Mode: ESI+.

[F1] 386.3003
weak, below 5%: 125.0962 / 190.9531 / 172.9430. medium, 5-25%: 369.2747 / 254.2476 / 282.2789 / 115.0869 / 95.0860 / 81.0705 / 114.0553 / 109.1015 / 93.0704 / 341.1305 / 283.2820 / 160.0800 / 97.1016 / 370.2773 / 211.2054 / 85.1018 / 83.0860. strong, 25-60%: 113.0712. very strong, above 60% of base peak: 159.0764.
C20H40N3O4+; most likely C20H39N3O4 as [M+H]+. No structure assigned. Class: Carboxylic acids and derivatives. (p = 0.85). Elutes at 5.1 min.
Annotated peaks: 81.0705: C6H9+; 83.0860: C6H11+; 85.1018: C6H13+; 93.0704: C7H9+; 95.0860: C7H11+; 97.1016: C7H13+; 109.1015: C8H13+; 113.0712: C5H9N2O+; 114.0553: C5H8NO2+; 115.0869: C5H11N2O+; 125.0962: C8H13O+; 159.0764: C6H11N2O3+; 211.2054: C14H27O+; 254.2476: C16H32NO+; 282.2789: C18H36NO+; 369.2747: C20H37N2O4+ loss of NH3
Structure candidates for C20H39N3O4 [M+H]+, most likely first: 0.12 Citrulline-C14:0, CCCCCCCCCCCCCC(=O)NC(CCCNC(N)=O)C(=O)O (in silico); 0.88 none of these

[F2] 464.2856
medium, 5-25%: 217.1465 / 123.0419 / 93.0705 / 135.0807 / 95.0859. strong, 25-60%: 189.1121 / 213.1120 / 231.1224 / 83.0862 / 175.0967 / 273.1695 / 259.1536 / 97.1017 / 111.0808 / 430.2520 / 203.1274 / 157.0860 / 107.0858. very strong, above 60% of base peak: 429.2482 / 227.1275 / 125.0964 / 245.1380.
The ion is C22H42NO9+. (p = 1.00). Elutes at 4.6 min.
Annotated peaks: 83.0862: C6H11+; 93.0705: C7H9+; 95.0859: C7H11+; 97.1017: C7H13+; 107.0858: C8H11+; 111.0808: C7H11O+; 125.0964: C8H13O+; 135.0807: C9H11O+; 157.0860: C8H13O3+; 175.0967: C8H15O4+; 189.1121: C9H17O4+; 203.1274: C10H19O4+; 213.1120: C11H17O4+; 217.1465: C14H19NO+•; 227.1275: C12H19O4+; 231.1224: C11H19O5+; 245.1380: C12H21O5+; 259.1536: C13H23O5+; 273.1695: C14H25O5+; 429.2482: C22H37O8+ loss of H2O + NH3

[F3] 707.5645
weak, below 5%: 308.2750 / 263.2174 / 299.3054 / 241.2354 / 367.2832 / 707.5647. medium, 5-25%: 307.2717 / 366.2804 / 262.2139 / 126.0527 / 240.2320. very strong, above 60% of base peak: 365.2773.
The ion is C38H76N4NaO6+. Class: Carboxylic acids and derivatives. (p = 0.98). Elutes at 4.3 min.
Annotated peaks: 126.0527: C4H9NNaO2+; 240.2320: C15H30NO+; 707.5647: precursor

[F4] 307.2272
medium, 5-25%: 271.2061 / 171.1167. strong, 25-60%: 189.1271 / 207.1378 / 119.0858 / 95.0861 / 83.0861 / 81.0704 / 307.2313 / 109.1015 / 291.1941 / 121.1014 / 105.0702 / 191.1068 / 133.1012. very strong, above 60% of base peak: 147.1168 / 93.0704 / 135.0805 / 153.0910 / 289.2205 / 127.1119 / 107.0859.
The ion is C19H31O3+. (p = 1.00). Elutes at 4.7 min.
Annotated peaks: 81.0704: C6H9+; 83.0861: C6H11+; 93.0704: C7H9+; 95.0861: C7H11+; 105.0702: C8H9+; 107.0859: C8H11+; 109.1015: C8H13+; 119.0858: C9H11+; 121.1014: C9H13+; 127.1119: C8H15O+; 133.1012: C10H13+; 135.0805: C9H11O+; 147.1168: C11H15+; 153.0910: C9H13O2+; 189.1271: C13H17O+; 191.1068: C12H15O2+; 207.1378: C13H19O2+; 271.2061: C19H27O+ loss of 2 H2O

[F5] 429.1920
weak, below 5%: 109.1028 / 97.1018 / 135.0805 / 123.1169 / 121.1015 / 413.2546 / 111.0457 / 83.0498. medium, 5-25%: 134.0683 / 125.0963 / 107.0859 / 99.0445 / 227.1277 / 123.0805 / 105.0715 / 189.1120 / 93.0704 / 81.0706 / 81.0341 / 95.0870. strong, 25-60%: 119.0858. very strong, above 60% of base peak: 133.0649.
The ion is C24H29O7+. (p = 0.93). Elutes at 4.4 min.
Annotated peaks: 81.0341: C5H5O+; 81.0706: C6H9+; 93.0704: C7H9+; 97.1018: C7H13+; 99.0445: C5H7O2+; 107.0859: C8H11+; 119.0858: C9H11+; 121.1015: C9H13+; 123.0805: C8H11O+; 123.1169: C9H15+; 125.0963: C8H13O+; 133.0649: C9H9O+; 135.0805: C9H11O+; 189.1120: C9H17O4+; 227.1277: C12H19O4+

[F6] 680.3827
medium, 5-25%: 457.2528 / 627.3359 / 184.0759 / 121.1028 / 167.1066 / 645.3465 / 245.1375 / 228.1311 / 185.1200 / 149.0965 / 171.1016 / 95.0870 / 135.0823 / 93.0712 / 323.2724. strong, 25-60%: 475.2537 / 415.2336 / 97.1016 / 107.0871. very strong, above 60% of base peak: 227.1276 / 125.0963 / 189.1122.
The ion is C32H58NO14+. (p = 0.97). Elutes at 4.5 min.
Annotated peaks: 97.1016: C7H13+; 125.0963: C8H13O+; 149.0965: C10H13O+; 167.1066: C10H15O2+; 171.1016: C9H15O3+; 184.0759: C12H10NO+; 185.1200: C13H15N+•; 189.1122: C9H17O4+; 227.1276: C12H19O4+; 245.1375: C12H21O5+; 323.2724: C24H35+; 415.2336: C21H35O8+; 475.2537: C23H39O10+; 627.3359: C32H51O12+ loss of 2 H2O + NH3; 645.3465: C32H53O13+ loss of H2O + NH3

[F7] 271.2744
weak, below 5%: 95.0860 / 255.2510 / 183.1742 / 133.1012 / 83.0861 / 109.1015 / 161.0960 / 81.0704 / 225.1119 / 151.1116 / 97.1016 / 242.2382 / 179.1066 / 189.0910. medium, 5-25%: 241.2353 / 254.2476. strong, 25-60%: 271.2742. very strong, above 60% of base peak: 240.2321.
C16H35N2O+; most likely C16H34N2O as [M+H]+. No structure assigned. (p = 0.98). Elutes at 4.4 min.
Annotated peaks: 240.2321: C15H30NO+ loss of CH5N; 254.2476: C16H32NO+ loss of NH3; 271.2742: precursor
Structure candidates for C16H34N2O [M+H]+, most likely first: 0.25 N-[3-(methylamino)propyl]dodecanamide, CCCCCCCCCCCC(=O)NCCCNC; 0.75 none of these

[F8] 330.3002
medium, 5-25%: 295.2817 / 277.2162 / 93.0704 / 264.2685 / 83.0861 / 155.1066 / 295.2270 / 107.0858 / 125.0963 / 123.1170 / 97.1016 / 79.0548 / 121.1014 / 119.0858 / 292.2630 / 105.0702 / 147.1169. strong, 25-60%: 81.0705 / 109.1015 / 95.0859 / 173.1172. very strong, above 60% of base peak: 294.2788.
Best ion formula, uncertain: C19H40NO3+. (p = 0.77). Elutes at 4.8 min.
Annotated peaks: 79.0548: C6H7+; 81.0705: C6H9+; 83.0861: C6H11+; 93.0704: C7H9+; 95.0859: C7H11+; 97.1016: C7H13+; 105.0702: C8H9+; 107.0858: C8H11+; 109.1015: C8H13+; 119.0858: C9H11+; 121.1014: C9H13+; 123.1170: C9H15+; 125.0963: C8H13O+; 147.1169: C11H15+; 155.1066: C9H15O2+; 173.1172: C9H17O3+; 264.2685: C18H34N+ loss of CH6O3; 294.2788: C19H36NO+ loss of 2 H2O

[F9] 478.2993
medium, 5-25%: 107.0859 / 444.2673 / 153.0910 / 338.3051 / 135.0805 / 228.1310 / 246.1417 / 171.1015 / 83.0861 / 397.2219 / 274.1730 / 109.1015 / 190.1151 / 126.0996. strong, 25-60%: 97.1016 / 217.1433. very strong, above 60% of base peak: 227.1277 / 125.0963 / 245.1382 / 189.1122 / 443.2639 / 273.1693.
C23H44NO9+; most likely C23H40O9 as [M+NH4]+. No structure assigned. Class: Glycerolipids. (p = 0.97). Elutes at 4.9 min.
Annotated peaks: 83.0861: C6H11+; 97.1016: C7H13+; 107.0859: C8H11+; 109.1015: C8H13+; 125.0963: C8H13O+; 135.0805: C9H11O+; 153.0910: C9H13O2+; 171.1015: C9H15O3+; 189.1122: C9H17O4+; 217.1433: C11H21O4+; 227.1277: C12H19O4+; 245.1382: C12H21O5+; 273.1693: C14H25O5+; 338.3051: C21H40NO2+; 397.2219: C21H33O7+ loss of C2H11NO2; 443.2639: C23H39O8+ loss of H2O + NH3
Structure candidates for C23H40O9 [M+NH4]+, most likely first: 0.08 CCOC(=O)CCCCCCCC(=O)OCC(O)COC(=O)CCCCCCCC(=O)O (in silico); 0.06 CCOC(=O)CCCCCCCC(=O)OCC(CO)OC(=O)CCCCCCCC(=O)O (in silico); 0.03 CCOC(=O)CCCCCCCC(=O)OC(CO)COC(=O)CCCCCCCC(=O)O (in silico); 0.83 none of these

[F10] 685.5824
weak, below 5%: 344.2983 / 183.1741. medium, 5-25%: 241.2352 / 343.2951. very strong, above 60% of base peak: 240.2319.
The ion is C38H77N4O6+. (p = 0.97). Elutes at 4.3 min.
Annotated peaks: 240.2319: C15H30NO+; 343.2951: C19H39N2O3+
Structure candidates for C19H38N2O3 [2M+H]+, most likely first: 0.30 Lauramidopropyl betaine, CCCCCCCCCCCC(=O)NCCC[N+](C)(C)CC(=O)[O-]; 0.70 none of these

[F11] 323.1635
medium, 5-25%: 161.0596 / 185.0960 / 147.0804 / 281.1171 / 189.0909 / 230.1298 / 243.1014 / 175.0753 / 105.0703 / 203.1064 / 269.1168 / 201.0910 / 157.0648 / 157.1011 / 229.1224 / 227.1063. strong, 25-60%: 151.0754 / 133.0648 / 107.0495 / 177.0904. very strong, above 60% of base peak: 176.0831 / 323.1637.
Formula only (level 4): ion C21H23O3+; adduct uncertain. Elutes at 5.0 min.
Annotated peaks: 105.0703: C8H9+; 107.0495: C7H7O+; 133.0648: C9H9O+; 147.0804: C10H11O+; 151.0754: C9H11O2+; 157.0648: C11H9O+; 157.1011: C12H13+; 161.0596: C10H9O2+; 175.0753: C11H11O2+; 176.0831: C11H12O2+•; 177.0904: C11H13O2+; 185.0960: C13H13O+; 189.0909: C12H13O2+; 201.0910: C13H13O2+; 203.1064: C13H15O2+; 227.1063: C15H15O2+ loss of C6H8O; 229.1224: C15H17O2+ loss of C6H6O; 230.1298: C15H18O2+•; 243.1014: C15H15O3+ loss of C6H8; 269.1168: C17H17O3+ loss of C4H6; 281.1171: C18H17O3+ loss of C3H6; 323.1637: precursor

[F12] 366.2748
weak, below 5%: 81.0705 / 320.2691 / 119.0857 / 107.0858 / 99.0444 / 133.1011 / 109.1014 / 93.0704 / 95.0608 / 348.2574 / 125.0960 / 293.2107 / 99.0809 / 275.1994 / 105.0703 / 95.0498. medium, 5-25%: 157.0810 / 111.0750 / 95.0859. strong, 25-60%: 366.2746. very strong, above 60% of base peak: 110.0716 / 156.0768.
C20H36N3O3+; most likely C20H35N3O3 as [M+H]+. No structure assigned. Class: Carboxylic acids and derivatives. (p = 0.95). Elutes at 4.8 min.
Annotated peaks: 81.0705: C6H9+; 95.0859: C7H11+; 110.0716: C5H8N3+; 156.0768: C6H10N3O2+; 320.2691: C19H34N3O+ loss of CH2O2; 366.2746: precursor
Structure candidates for C20H35N3O3 [M+H]+, most likely first: 0.14 C14:0 N-Acyl Histidine, CCCCCCCCCCCCCC(=O)NC(Cc1cnc[nH]1)C(=O)O; 0.86 none of these

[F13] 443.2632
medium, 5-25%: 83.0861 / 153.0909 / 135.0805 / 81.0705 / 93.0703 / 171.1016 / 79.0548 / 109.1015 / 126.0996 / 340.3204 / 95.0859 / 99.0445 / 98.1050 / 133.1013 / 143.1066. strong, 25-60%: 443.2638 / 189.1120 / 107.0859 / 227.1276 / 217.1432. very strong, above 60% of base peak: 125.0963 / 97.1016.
The ion is C23H39O8+. (p = 0.94). Elutes at 4.8 min.
Annotated peaks: 79.0548: C6H7+; 81.0705: C6H9+; 83.0861: C6H11+; 93.0703: C7H9+; 95.0859: C7H11+; 97.1016: C7H13+; 99.0445: C5H7O2+; 107.0859: C8H11+; 109.1015: C8H13+; 125.0963: C8H13O+; 133.1013: C10H13+; 135.0805: C9H11O+; 143.1066: C8H15O2+; 153.0909: C9H13O2+; 171.1016: C9H15O3+; 189.1120: C9H17O4+; 217.1432: C11H21O4+; 227.1276: C12H19O4+; 443.2638: precursor

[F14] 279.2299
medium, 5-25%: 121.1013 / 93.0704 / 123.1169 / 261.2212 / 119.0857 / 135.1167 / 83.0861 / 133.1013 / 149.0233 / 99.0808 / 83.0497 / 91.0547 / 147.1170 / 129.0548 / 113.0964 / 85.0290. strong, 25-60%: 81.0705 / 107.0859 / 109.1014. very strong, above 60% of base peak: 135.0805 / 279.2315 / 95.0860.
The ion is C18H31O2+. (p = 1.00). Elutes at 4.9 min.
Annotated peaks: 81.0705: C6H9+; 83.0497: C5H7O+; 83.0861: C6H11+; 85.0290: C4H5O2+; 91.0547: C7H7+; 93.0704: C7H9+; 95.0860: C7H11+; 99.0808: C6H11O+; 107.0859: C8H11+; 109.1014: C8H13+; 113.0964: C7H13O+; 119.0857: C9H11+; 121.1013: C9H13+; 123.1169: C9H15+; 133.1013: C10H13+; 135.0805: C9H11O+; 135.1167: C10H15+; 147.1170: C11H15+; 261.2212: C18H29O+ loss of H2O; 279.2315: precursor

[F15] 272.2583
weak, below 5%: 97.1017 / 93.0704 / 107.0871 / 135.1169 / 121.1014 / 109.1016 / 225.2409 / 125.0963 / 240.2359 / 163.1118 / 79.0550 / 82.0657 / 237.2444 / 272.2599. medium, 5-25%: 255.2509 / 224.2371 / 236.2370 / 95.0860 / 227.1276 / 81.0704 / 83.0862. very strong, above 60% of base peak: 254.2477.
C16H34NO2+; most likely C16H33NO2 as [M+H]+. No structure assigned. (p = 0.97). Elutes at 4.7 min.
Annotated peaks: 81.0704: C6H9+; 83.0862: C6H11+; 93.0704: C7H9+; 95.0860: C7H11+; 97.1017: C7H13+; 224.2371: C15H30N+ loss of CH4O2; 236.2370: C16H30N+ loss of 2 H2O; 254.2477: C16H32NO+ loss of H2O; 272.2599: precursor

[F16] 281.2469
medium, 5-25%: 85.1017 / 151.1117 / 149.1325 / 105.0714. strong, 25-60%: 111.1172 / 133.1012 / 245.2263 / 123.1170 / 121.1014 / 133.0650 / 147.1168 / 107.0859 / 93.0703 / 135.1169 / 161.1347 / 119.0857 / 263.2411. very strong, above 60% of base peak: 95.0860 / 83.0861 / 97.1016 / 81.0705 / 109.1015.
The ion is C18H33O2+. Class: Fatty Acyls. (p = 1.00). Elutes at 5.1 min.
Annotated peaks: 81.0705: C6H9+; 83.0861: C6H11+; 85.1017: C6H13+; 93.0703: C7H9+; 95.0860: C7H11+; 97.1016: C7H13+; 107.0859: C8H11+; 109.1015: C8H13+; 111.1172: C8H15+; 119.0857: C9H11+; 121.1014: C9H13+; 123.1170: C9H15+; 133.1012: C10H13+; 135.1169: C10H15+; 147.1168: C11H15+; 149.1325: C11H17+; 151.1117: C10H15O+; 245.2263: C18H29+ loss of 2 H2O

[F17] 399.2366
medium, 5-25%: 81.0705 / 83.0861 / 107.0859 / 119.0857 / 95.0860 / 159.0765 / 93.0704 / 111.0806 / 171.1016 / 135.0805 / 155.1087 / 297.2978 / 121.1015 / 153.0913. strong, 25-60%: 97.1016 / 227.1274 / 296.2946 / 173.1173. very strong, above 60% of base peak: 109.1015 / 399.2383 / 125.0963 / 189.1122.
The ion is C21H35O7+. May be an in-source fragment. (p = 0.94). Elutes at 5.1 min.
Annotated peaks: 81.0705: C6H9+; 83.0861: C6H11+; 93.0704: C7H9+; 95.0860: C7H11+; 97.1016: C7H13+; 107.0859: C8H11+; 109.1015: C8H13+; 111.0806: C7H11O+; 119.0857: C9H11+; 121.1015: C9H13+; 125.0963: C8H13O+; 135.0805: C9H11O+; 153.0913: C9H13O2+; 171.1016: C9H15O3+; 173.1173: C9H17O3+; 189.1122: C9H17O4+; 227.1274: C12H19O4+; 399.2383: precursor

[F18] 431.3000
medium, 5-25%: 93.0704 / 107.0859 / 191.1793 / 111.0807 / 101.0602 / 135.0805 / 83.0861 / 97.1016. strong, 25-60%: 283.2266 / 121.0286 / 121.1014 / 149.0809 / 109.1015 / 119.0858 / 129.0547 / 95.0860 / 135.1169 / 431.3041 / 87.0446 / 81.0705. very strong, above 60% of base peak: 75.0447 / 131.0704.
C23H43O7+; most likely C23H42O7 as [M+H]+. No structure assigned. (p = 0.97). Elutes at 5.1 min.
Annotated peaks: 75.0447: C3H7O2+; 81.0705: C6H9+; 83.0861: C6H11+; 87.0446: C4H7O2+; 93.0704: C7H9+; 95.0860: C7H11+; 97.1016: C7H13+; 101.0602: C5H9O2+; 107.0859: C8H11+; 109.1015: C8H13+; 111.0807: C7H11O+; 119.0858: C9H11+; 121.0286: C7H5O2+; 121.1014: C9H13+; 129.0547: C6H9O3+; 131.0704: C6H11O3+; 135.0805: C9H11O+; 135.1169: C10H15+; 149.0809: C6H13O4+; 191.1793: C14H23+; 283.2266: C17H31O3+; 431.3041: precursor

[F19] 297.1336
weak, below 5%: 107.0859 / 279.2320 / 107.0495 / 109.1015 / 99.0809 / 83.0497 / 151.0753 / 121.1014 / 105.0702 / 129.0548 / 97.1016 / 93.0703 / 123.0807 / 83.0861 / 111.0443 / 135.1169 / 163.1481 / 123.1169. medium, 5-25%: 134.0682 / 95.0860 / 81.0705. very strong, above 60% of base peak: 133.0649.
C15H21O6+; most likely C15H20O6 as [M+H]+. No structure assigned. (p = 0.75). Elutes at 4.8 min.
Annotated peaks: 81.0705: C6H9+; 95.0860: C7H11+; 107.0859: C8H11+; 133.0649: C9H9O+

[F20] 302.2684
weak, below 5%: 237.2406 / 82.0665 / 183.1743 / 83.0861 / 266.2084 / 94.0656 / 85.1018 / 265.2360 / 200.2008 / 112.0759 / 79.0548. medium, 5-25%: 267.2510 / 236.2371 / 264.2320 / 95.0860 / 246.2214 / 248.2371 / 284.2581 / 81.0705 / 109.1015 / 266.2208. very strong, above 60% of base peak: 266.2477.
C17H36NO3+; most likely C17H35NO3 as [M+H]+. No structure assigned. (p = 0.98). Elutes at 4.3 min.
Annotated peaks: 81.0705: C6H9+; 95.0860: C7H11+; 109.1015: C8H13+; 236.2371: C16H30N+ loss of CH6O3; 248.2371: C17H30N+ loss of 3 H2O; 266.2477: C17H32NO+ loss of 2 H2O; 284.2581: C17H34NO2+ loss of H2O

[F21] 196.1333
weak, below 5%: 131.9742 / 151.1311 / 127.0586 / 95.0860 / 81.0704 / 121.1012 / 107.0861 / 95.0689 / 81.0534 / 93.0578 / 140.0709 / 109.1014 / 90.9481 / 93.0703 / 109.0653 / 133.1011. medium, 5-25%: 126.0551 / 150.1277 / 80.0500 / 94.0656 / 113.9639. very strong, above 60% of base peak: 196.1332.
The ion is C11H18NO2+. (p = 0.99). Elutes at 4.5 min.
Annotated peaks: 80.0500: C5H6N+; 81.0704: C6H9+; 94.0656: C6H8N+; 95.0860: C7H11+; 126.0551: C6H8NO2+ loss of C5H10; 150.1277: C10H16N+ loss of CH2O2; 196.1332: precursor

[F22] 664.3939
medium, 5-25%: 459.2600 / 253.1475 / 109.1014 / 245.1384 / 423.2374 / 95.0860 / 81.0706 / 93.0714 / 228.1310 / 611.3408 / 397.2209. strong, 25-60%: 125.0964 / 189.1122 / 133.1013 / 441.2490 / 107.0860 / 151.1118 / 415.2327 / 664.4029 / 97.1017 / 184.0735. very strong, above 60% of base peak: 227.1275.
The ion is C32H58NO13+. (p = 0.99). Elutes at 4.8 min.
Annotated peaks: 81.0706: C6H9+; 95.0860: C7H11+; 97.1017: C7H13+; 107.0860: C8H11+; 109.1014: C8H13+; 125.0964: C8H13O+; 133.1013: C10H13+; 151.1118: C10H15O+; 184.0735: C9H12O4+•; 189.1122: C9H17O4+; 227.1275: C12H19O4+; 245.1384: C12H21O5+; 253.1475: C17H19NO+•; 397.2209: C21H33O7+; 415.2327: C21H35O8+; 441.2490: C23H37O8+; 459.2600: C23H39O9+; 611.3408: C32H51O11+ loss of 2 H2O + NH3

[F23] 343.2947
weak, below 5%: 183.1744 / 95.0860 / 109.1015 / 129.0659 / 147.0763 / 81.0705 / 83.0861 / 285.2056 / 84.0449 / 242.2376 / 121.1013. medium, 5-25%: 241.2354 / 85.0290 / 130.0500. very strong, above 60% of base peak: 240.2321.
The ion is C19H39N2O3+. Class: Carboxylic acids and derivatives. (p = 1.00). Elutes at 4.9 min.
Annotated peaks: 85.0290: C4H5O2+; 130.0500: C5H8NO3+; 240.2321: C15H30NO+

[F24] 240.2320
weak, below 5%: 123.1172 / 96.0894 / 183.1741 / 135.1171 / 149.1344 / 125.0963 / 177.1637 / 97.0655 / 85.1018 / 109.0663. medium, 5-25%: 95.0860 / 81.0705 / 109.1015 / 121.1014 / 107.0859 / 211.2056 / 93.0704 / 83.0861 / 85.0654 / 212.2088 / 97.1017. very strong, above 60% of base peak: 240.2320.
The ion is C15H30NO+. (p = 0.99). Elutes at 4.7 min.
Annotated peaks: 81.0705: C6H9+; 83.0861: C6H11+; 85.0654: C5H9O+; 85.1018: C6H13+; 93.0704: C7H9+; 95.0860: C7H11+; 97.0655: C6H9O+; 97.1017: C7H13+; 107.0859: C8H11+; 109.1015: C8H13+; 121.1014: C9H13+; 123.1172: C9H15+; 125.0963: C8H13O+; 177.1637: C13H21+ loss of C2H9NO; 183.1741: C12H23O+ loss of C3H7N; 211.2056: C14H27O+ loss of CH3N; 240.2320: precursor

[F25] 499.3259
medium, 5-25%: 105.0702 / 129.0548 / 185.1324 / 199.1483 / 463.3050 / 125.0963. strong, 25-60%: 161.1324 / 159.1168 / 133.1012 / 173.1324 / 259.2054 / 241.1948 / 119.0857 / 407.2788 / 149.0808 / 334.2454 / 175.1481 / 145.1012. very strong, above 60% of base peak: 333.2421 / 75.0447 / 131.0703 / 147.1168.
C27H47O8+; most likely C27H46O8 as [M+H]+. No structure assigned. (p = 0.97). Elutes at 5.1 min.
Annotated peaks: 75.0447: C3H7O2+; 105.0702: C8H9+; 119.0857: C9H11+; 125.0963: C8H13O+; 129.0548: C6H9O3+; 131.0703: C6H11O3+; 133.1012: C10H13+; 145.1012: C11H13+; 147.1168: C11H15+; 149.0808: C6H13O4+; 159.1168: C12H15+; 161.1324: C12H17+; 173.1324: C13H17+; 175.1481: C13H19+; 185.1324: C14H17+; 199.1483: C15H19+; 241.1948: C18H25+; 259.2054: C18H27O+; 333.2421: C21H33O3+; 407.2788: C24H39O5+ loss of C3H8O3; 463.3050: C27H43O6+ loss of 2 H2O
Structure candidates for C27H46O8 [M+H]+, most likely first: 0.18 CCC=CCC=CCC=CCC=CCCCCC(=O)OCC(O)COCC(O)COCC(O)CO (in silico); 0.82 none of these

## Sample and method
Listed for the study as a whole: Homo sapiens, environmental samples
Mass spectrometer: Orbitrap (Q-Exactive)
Preparation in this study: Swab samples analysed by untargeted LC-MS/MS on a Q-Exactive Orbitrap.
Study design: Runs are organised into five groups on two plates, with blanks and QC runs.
Material: swab
